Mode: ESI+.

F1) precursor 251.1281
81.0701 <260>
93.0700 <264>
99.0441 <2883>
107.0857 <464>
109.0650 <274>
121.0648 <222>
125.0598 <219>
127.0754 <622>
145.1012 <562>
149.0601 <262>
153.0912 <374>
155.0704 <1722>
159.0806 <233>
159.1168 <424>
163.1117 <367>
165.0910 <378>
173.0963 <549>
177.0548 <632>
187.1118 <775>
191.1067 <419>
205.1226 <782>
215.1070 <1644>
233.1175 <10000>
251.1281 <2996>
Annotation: Formula C14H18O4, ion [M+H]+. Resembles Hydroxy-spiciferinone (CCC1(C)C(=O)C=C2C(C)=C(C)OCC2(O)C1=O) but not peak for peak; possibly an isomer. Compound class: Azaphilones. It comes off at 3.7 min.
Peak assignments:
- 99.0441 C5H7O2+
- 107.0857 C8H11+
- 125.0598 C7H9O2+
- 127.0754 C7H11O2+
- 145.1012 C11H13+
- 149.0601 C9H9O2+
- 153.0912 C9H13O2+
- 155.0704 C8H11O3+
- 159.0806 C11H11O+
- 159.1168 C12H15+
- 163.1117 C11H15O+
- 165.0910 C10H13O2+
- 173.0963 C12H13O+
- 177.0548 C10H9O3+
- 187.1118 C13H15O+
- 191.1067 C12H15O2+
- 205.1226 C13H17O2+
- 215.1070 C14H15O2+
- 233.1175 C14H17O3+
- 251.1281 C14H19O4+ (precursor)

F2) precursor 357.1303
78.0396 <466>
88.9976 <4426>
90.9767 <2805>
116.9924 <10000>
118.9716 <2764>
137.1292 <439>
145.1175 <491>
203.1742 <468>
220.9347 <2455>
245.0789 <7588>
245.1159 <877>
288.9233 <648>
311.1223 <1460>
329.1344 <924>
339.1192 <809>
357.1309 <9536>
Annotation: Unassigned. It comes off at 3.4 min.

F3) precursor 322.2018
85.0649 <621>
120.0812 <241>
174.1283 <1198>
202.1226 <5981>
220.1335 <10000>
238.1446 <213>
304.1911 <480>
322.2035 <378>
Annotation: C18H28NO4+; most likely C18H27NO4 as [M+H]+. No structure assigned. Estimated probability 0.96. It comes off at 3.8 min.
Peak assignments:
- 85.0649 C5H9O+
- 174.1283 C12H16N+
- 202.1226 C13H16NO+
- 220.1335 C13H18NO2+
- 304.1911 C18H26NO3+
- 322.2035 C18H28NO4+ (precursor)

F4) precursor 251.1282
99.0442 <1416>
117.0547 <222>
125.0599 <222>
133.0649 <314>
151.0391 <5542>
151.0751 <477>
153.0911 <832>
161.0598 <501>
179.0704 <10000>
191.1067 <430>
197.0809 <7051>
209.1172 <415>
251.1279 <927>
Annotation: C14H19O4+; most likely C14H18O4 as [M+H]+. No structure assigned. Estimated probability 0.86. It comes off at 3.3 min.
Peak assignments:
- 99.0442 C5H7O2+
- 151.0391 C8H7O3+
- 151.0751 C9H11O2+
- 153.0911 C9H13O2+
- 161.0598 C10H9O2+
- 179.0704 C10H11O3+
- 191.1067 C12H15O2+
- 197.0809 C10H13O4+
- 209.1172 C12H17O3+
- 251.1279 C14H19O4+ (precursor)

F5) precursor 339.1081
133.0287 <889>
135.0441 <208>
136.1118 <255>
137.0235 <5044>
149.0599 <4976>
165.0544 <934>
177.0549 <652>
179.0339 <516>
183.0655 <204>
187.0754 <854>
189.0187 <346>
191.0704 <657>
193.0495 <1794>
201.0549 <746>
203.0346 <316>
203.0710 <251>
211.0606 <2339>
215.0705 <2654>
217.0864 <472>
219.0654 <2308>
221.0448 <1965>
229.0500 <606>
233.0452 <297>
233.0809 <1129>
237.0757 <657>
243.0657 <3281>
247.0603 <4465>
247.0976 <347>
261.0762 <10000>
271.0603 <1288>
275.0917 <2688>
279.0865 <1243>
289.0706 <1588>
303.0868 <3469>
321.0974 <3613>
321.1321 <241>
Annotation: Ion formula C16H19O8+; adduct and structure open. Likely class: Benzopyrans. Estimated probability 1.00. It comes off at 3.3 min.
Peak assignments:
- 133.0287 C8H5O2+
- 137.0235 C7H5O3+
- 149.0599 C9H9O2+
- 165.0544 C9H9O3+
- 177.0549 C10H9O3+
- 179.0339 C9H7O4+
- 187.0754 C12H11O2+
- 191.0704 C11H11O3+
- 193.0495 C10H9O4+
- 201.0549 C12H9O3+
- 211.0606 C10H11O5+
- 215.0705 C13H11O3+
- 217.0864 C13H13O3+
- 219.0654 C12H11O4+
- 221.0448 C11H9O5+
- 229.0500 C13H9O4+
- 233.0809 C13H13O4+
- 237.0757 C12H13O5+
- 243.0657 C14H11O4+
- 247.0603 C13H11O5+
- 261.0762 C14H13O5+
- 271.0603 C15H11O5+
- 275.0917 C15H15O5+
- 279.0865 C14H15O6+
- 289.0706 C15H13O6+
- 303.0868 C16H15O6+
- 321.0974 C16H17O7+

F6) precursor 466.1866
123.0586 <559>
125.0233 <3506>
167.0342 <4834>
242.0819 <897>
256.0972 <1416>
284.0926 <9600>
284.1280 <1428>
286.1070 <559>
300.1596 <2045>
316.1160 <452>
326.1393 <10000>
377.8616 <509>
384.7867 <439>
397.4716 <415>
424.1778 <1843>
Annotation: C26H28NO7+; most likely C26H27NO7 as [M+H]+. No structure assigned. Estimated probability 0.71. It comes off at 3.7 min.
Peak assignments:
- 125.0233 C6H5O3+
- 167.0342 C8H7O4+
- 242.0819 C14H12NO3+
- 256.0972 C15H14NO3+
- 284.0926 C16H14NO4+
- 284.1280 C17H18NO3+
- 286.1070 C16H16NO4+
- 300.1596 C18H22NO3+
- 326.1393 C19H20NO4+
- 424.1778 C24H26NO6+

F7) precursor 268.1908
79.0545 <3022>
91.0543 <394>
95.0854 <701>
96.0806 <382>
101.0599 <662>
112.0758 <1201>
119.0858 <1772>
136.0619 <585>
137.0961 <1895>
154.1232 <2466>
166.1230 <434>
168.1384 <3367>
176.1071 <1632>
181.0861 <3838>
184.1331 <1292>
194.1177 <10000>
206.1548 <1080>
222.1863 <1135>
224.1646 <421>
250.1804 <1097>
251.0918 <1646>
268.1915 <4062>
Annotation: Ion formula C15H26NO3+; adduct and structure open. Estimated probability 0.99. It comes off at 3.4 min.
Peak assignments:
- 79.0545 C6H7+
- 95.0854 C7H11+
- 101.0599 C5H9O2+
- 112.0758 C6H10NO+
- 119.0858 C9H11+
- 137.0961 C9H13O+
- 154.1232 C9H16NO+
- 166.1230 C10H16NO+
- 168.1384 C10H18NO+
- 181.0861 C10H13O3+
- 184.1331 C10H18NO2+
- 194.1177 C11H16NO2+
- 206.1548 C13H20NO+
- 222.1863 C14H24NO+
- 224.1646 C13H22NO2+
- 250.1804 C15H24NO2+
- 268.1915 C15H26NO3+ (precursor)

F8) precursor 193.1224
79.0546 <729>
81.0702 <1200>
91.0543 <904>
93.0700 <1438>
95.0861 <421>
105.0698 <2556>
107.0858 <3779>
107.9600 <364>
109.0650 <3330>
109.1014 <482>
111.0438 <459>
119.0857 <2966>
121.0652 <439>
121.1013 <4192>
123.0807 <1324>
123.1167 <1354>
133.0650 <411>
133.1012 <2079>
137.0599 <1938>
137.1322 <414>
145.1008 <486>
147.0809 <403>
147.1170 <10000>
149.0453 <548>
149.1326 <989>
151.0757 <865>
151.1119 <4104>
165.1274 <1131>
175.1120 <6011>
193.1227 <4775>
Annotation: Ion formula C12H17O2+; adduct and structure open. Estimated probability 1.00. It comes off at 3.3 min.
Peak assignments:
- 79.0546 C6H7+
- 81.0702 C6H9+
- 91.0543 C7H7+
- 93.0700 C7H9+
- 95.0861 C7H11+
- 105.0698 C8H9+
- 107.0858 C8H11+
- 109.0650 C7H9O+
- 109.1014 C8H13+
- 111.0438 C6H7O2+
- 119.0857 C9H11+
- 121.0652 C8H9O+
- 121.1013 C9H13+
- 123.0807 C8H11O+
- 123.1167 C9H15+
- 133.0650 C9H9O+
- 133.1012 C10H13+
- 137.0599 C8H9O2+
- 137.1322 C10H17+
- 145.1008 C11H13+
- 147.0809 C10H11O+
- 147.1170 C11H15+
- 149.1326 C11H17+
- 151.0757 C9H11O2+
- 151.1119 C10H15O+
- 165.1274 C11H17O+
- 175.1120 C12H15O+
- 193.1227 C12H17O2+ (precursor)

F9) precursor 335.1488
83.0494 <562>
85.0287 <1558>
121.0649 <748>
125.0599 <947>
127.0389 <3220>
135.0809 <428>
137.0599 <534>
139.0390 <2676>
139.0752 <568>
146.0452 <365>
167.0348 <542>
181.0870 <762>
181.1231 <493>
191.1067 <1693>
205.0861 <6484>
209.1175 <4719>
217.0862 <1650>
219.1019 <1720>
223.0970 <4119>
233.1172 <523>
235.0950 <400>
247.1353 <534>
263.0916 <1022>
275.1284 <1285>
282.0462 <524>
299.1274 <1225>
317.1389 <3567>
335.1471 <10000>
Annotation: No annotation. It comes off at 3.4 min.

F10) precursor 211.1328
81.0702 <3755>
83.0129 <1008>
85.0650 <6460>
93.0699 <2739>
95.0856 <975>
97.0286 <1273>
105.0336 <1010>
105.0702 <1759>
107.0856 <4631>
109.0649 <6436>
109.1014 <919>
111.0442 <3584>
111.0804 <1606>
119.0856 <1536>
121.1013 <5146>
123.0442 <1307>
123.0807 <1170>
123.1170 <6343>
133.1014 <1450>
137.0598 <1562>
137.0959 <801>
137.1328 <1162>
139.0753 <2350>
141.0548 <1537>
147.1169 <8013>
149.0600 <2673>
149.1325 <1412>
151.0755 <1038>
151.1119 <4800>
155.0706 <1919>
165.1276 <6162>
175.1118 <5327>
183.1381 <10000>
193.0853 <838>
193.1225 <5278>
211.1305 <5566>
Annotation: Not annotated. It comes off at 3.2 min.

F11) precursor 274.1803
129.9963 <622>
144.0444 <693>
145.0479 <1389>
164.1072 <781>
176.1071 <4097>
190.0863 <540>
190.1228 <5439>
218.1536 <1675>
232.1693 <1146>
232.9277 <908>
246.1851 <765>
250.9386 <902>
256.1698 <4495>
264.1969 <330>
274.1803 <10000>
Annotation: Ion formula C17H24NO2+; adduct and structure open. Estimated probability 0.99. It comes off at 3.7 min.
Peak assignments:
- 144.0444 C9H6NO+
- 164.1072 C10H14NO+
- 176.1071 C11H14NO+
- 190.0863 C11H12NO2+
- 190.1228 C12H16NO+
- 218.1536 C14H20NO+
- 232.1693 C15H22NO+
- 246.1851 C16H24NO+
- 256.1698 C17H22NO+
- 274.1803 C17H24NO2+ (precursor)

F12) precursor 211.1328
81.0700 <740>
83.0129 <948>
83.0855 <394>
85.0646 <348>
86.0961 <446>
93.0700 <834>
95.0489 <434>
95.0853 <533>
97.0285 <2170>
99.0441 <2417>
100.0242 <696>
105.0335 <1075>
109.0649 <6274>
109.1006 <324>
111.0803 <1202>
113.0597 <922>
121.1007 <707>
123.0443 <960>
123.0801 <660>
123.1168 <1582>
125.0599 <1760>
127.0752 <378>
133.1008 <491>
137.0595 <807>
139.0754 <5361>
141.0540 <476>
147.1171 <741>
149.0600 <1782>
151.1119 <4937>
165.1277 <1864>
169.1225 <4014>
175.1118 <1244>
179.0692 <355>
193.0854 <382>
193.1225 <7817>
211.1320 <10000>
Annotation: C12H19O3+; most likely C12H18O3 as [M+H]+. No structure assigned. Estimated probability 0.84. It comes off at 3.6 min.
Peak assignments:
- 81.0700 C6H9+
- 83.0129 C4H3O2+
- 83.0855 C6H11+
- 85.0646 C5H9O+
- 93.0700 C7H9+
- 95.0489 C6H7O+
- 95.0853 C7H11+
- 97.0285 C5H5O2+
- 99.0441 C5H7O2+
- 105.0335 C7H5O+
- 109.0649 C7H9O+
- 109.1006 C8H13+
- 111.0803 C7H11O+
- 113.0597 C6H9O2+
- 121.1007 C9H13+
- 123.0443 C7H7O2+
- 123.0801 C8H11O+
- 123.1168 C9H15+
- 125.0599 C7H9O2+
- 127.0752 C7H11O2+
- 133.1008 C10H13+
- 137.0595 C8H9O2+
- 139.0754 C8H11O2+
- 141.0540 C7H9O3+
- 147.1171 C11H15+
- 149.0600 C9H9O2+
- 151.1119 C10H15O+
- 165.1277 C11H17O+
- 169.1225 C10H17O2+
- 175.1118 C12H15O+
- 193.1225 C12H17O2+
- 211.1320 C12H19O3+ (precursor)

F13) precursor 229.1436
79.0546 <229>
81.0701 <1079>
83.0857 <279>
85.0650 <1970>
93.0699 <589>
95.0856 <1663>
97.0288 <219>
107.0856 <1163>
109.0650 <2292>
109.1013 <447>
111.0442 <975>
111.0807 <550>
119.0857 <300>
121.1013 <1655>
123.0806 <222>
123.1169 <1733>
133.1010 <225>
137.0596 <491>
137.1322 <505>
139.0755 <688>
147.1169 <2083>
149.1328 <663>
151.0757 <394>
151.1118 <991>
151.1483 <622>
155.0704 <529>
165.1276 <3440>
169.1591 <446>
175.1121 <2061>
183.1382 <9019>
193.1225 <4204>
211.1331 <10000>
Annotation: C12H21O4+; most likely C12H20O4 as [M+H]+. No structure assigned. Estimated probability 0.98. It comes off at 3.3 min.
Peak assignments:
- 81.0701 C6H9+
- 85.0650 C5H9O+
- 93.0699 C7H9+
- 95.0856 C7H11+
- 107.0856 C8H11+
- 109.0650 C7H9O+
- 109.1013 C8H13+
- 111.0442 C6H7O2+
- 111.0807 C7H11O+
- 121.1013 C9H13+
- 123.1169 C9H15+
- 137.1322 C10H17+
- 139.0755 C8H11O2+
- 147.1169 C11H15+
- 149.1328 C11H17+
- 151.1118 C10H15O+
- 151.1483 C11H19+
- 155.0704 C8H11O3+
- 165.1276 C11H17O+
- 175.1121 C12H15O+
- 183.1382 C11H19O2+
- 193.1225 C12H17O2+
- 211.1331 C12H19O3+

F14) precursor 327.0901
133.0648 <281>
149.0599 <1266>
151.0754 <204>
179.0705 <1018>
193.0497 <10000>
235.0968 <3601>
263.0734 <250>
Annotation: C15H19O6S+; most likely C15H18O6S as [M+H]+. No structure assigned. Estimated probability 0.96. It comes off at 3.5 min.
Peak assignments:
- 149.0599 C9H9O2+
- 179.0705 C10H11O3+
- 193.0497 C10H9O4+
- 235.0968 C13H15O4+

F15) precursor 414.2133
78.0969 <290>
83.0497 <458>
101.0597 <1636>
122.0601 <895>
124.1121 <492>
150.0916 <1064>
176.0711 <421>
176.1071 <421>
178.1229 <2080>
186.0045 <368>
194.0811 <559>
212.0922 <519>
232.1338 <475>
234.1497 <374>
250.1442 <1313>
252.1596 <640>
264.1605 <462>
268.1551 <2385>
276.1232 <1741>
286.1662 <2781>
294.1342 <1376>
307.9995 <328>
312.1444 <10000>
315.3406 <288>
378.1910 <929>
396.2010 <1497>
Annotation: Tentative composition C20H32NO8+. Estimated probability 0.81. It comes off at 3.2 min.
Peak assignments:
- 83.0497 C5H7O+
- 101.0597 C5H9O2+
- 122.0601 C7H8NO+
- 124.1121 C8H14N+
- 150.0916 C9H12NO+
- 176.0711 C10H10NO2+
- 176.1071 C11H14NO+
- 178.1229 C11H16NO+
- 194.0811 C10H12NO3+
- 212.0922 C10H14NO4+
- 232.1338 C14H18NO2+
- 250.1442 C14H20NO3+
- 252.1596 C14H22NO3+
- 264.1605 C15H22NO3+
- 268.1551 C14H22NO4+
- 286.1662 C14H24NO5+
- 294.1342 C15H20NO5+
- 312.1444 C15H22NO6+
- 378.1910 C20H28NO6+
- 396.2010 C20H30NO7+

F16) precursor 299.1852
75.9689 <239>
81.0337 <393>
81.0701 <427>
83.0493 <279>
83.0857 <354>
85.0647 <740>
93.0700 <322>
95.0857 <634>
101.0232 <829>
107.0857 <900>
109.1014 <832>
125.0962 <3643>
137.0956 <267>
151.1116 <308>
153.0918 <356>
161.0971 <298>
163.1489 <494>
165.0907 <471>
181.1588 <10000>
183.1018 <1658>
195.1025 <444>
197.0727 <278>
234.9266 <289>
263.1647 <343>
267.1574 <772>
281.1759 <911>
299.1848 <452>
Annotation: Ion formula C16H27O5+; adduct and structure open. Estimated probability 0.98. It comes off at 3.6 min.
Peak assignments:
- 81.0701 C6H9+
- 85.0647 C5H9O+
- 95.0857 C7H11+
- 101.0232 C4H5O3+
- 107.0857 C8H11+
- 109.1014 C8H13+
- 125.0962 C8H13O+
- 163.1489 C12H19+
- 165.0907 C10H13O2+
- 181.1588 C12H21O+
- 183.1018 C10H15O3+
- 195.1025 C11H15O3+
- 281.1759 C16H25O4+
- 299.1848 C16H27O5+ (precursor)

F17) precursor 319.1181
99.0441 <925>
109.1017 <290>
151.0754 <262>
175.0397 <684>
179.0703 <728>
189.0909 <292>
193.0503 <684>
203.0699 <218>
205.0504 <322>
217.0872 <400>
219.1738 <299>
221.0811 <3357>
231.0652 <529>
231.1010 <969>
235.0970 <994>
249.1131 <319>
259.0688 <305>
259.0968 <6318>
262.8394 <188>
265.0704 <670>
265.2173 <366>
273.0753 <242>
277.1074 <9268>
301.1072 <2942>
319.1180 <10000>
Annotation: C17H19O6+; most likely C17H18O6 as [M+H]+. No structure assigned. Estimated probability 0.94. It comes off at 3.4 min.
Peak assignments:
- 99.0441 C5H7O2+
- 175.0397 C10H7O3+
- 179.0703 C10H11O3+
- 193.0503 C10H9O4+
- 217.0872 C13H13O3+
- 221.0811 C12H13O4+
- 231.0652 C13H11O4+
- 231.1010 C14H15O3+
- 235.0970 C13H15O4+
- 259.0968 C15H15O4+
- 265.0704 C13H13O6+
- 277.1074 C15H17O5+
- 301.1072 C17H17O5+
- 319.1180 C17H19O6+ (precursor)

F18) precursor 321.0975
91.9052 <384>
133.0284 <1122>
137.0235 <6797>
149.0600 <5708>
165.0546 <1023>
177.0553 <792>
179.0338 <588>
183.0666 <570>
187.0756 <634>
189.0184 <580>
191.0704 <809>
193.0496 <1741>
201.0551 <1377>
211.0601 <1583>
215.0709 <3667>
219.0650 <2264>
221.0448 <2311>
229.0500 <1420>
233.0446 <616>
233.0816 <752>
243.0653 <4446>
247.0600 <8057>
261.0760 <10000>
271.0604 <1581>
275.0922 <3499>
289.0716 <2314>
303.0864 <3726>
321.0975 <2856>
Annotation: Ion formula C16H17O7+; adduct and structure open. Likely class: Benzopyrans. Estimated probability 1.00. It comes off at 3.3 min.
Peak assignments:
- 133.0284 C8H5O2+
- 137.0235 C7H5O3+
- 149.0600 C9H9O2+
- 165.0546 C9H9O3+
- 177.0553 C10H9O3+
- 179.0338 C9H7O4+
- 187.0756 C12H11O2+
- 191.0704 C11H11O3+
- 193.0496 C10H9O4+
- 201.0551 C12H9O3+
- 211.0601 C10H11O5+
- 215.0709 C13H11O3+
- 219.0650 C12H11O4+
- 221.0448 C11H9O5+
- 229.0500 C13H9O4+
- 233.0446 C12H9O5+
- 233.0816 C13H13O4+
- 243.0653 C14H11O4+
- 247.0600 C13H11O5+
- 261.0760 C14H13O5+
- 271.0604 C15H11O5+
- 275.0922 C15H15O5+
- 289.0716 C15H13O6+
- 303.0864 C16H15O6+
- 321.0975 C16H17O7+ (precursor)

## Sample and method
Organism: Bacillus subtilis
Mass spectrometer: Q Exactive
Study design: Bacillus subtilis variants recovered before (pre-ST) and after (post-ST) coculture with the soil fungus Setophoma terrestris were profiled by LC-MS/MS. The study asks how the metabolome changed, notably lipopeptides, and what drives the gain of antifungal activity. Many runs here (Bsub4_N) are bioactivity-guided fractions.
Project: Bacillus-Fungus interaction IV
Repository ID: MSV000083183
